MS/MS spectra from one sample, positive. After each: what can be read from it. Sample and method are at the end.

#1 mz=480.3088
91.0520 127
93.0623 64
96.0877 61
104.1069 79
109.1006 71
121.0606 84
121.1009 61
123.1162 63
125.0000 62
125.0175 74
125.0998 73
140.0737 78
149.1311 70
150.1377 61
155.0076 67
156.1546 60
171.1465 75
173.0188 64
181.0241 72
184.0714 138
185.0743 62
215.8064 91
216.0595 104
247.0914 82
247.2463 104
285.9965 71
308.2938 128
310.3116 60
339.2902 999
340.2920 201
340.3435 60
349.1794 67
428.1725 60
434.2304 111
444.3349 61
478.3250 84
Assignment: Assigned ions: 349.1794 C16H30O6P+, 339.2902 C21H39O3+, 308.2938 C20H38NO+, 123.1162 C9H15+, 109.1006 C8H13+, 104.1069 C5H14NO+. Ion formula C23H47NO7P+; adduct and structure open. Class: Glycerophospholipids. It comes off at 6.8 min.

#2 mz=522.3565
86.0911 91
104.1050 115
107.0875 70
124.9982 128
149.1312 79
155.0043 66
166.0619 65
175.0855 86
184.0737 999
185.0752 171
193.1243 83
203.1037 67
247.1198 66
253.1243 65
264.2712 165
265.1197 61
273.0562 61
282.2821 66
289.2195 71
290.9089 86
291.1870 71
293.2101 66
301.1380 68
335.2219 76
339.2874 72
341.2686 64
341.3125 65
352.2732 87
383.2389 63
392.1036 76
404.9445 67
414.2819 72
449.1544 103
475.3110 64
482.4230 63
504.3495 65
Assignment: Fragments: 341.2686 C20H37O4+, 339.2874 C21H39O3+, 265.1197 C11H22O5P+, 166.0619 C5H13NO3P+. Ion formula C26H53NO7P+; adduct and structure open. Class: Glycerophospholipids. It comes off at 7.1 min.

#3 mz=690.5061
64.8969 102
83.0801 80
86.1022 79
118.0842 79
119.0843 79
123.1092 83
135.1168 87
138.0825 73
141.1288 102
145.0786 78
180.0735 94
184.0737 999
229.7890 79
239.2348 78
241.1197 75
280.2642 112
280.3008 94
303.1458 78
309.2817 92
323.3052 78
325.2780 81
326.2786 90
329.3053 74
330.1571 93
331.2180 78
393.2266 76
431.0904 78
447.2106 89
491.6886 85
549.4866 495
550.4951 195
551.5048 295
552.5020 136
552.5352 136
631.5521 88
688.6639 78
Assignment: Assigned ions: 552.5352 C35H70NO3+, 551.5048 C35H67O4+, 550.4951 C31H69NO4P+, 549.4866 C35H65O4+, 280.3008 C19H38N+, 280.2642 C18H34NO+. Ion formula C37H73NO8P+; adduct and structure open. It comes off at 9.2 min.

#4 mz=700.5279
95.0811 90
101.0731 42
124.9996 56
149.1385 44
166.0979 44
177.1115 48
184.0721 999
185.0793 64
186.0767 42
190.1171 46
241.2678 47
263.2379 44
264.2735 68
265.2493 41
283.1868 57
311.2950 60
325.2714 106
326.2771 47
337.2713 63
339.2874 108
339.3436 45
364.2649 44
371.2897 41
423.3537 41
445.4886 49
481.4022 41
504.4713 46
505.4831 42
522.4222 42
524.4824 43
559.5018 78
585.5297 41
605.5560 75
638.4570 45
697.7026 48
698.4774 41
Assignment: Fragments: 638.4570 C36H65NO6P+, 339.2874 C21H39O3+, 337.2713 C21H37O3+, 325.2714 C20H37O3+, 311.2950 C20H39O2+, 124.9996 C2H6O4P+. Ion formula probably C39H75NO7P+. Class: Glycerophospholipids. It comes off at 10.5 min.

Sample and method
Study organism: Pseudomonas aeruginosa group
Mass spectrometer: maXis
Setting: pH 6
Health: cystic fibrosis
Material: sputum culture in artificial CF medium
Project: WinCF pH Experiments
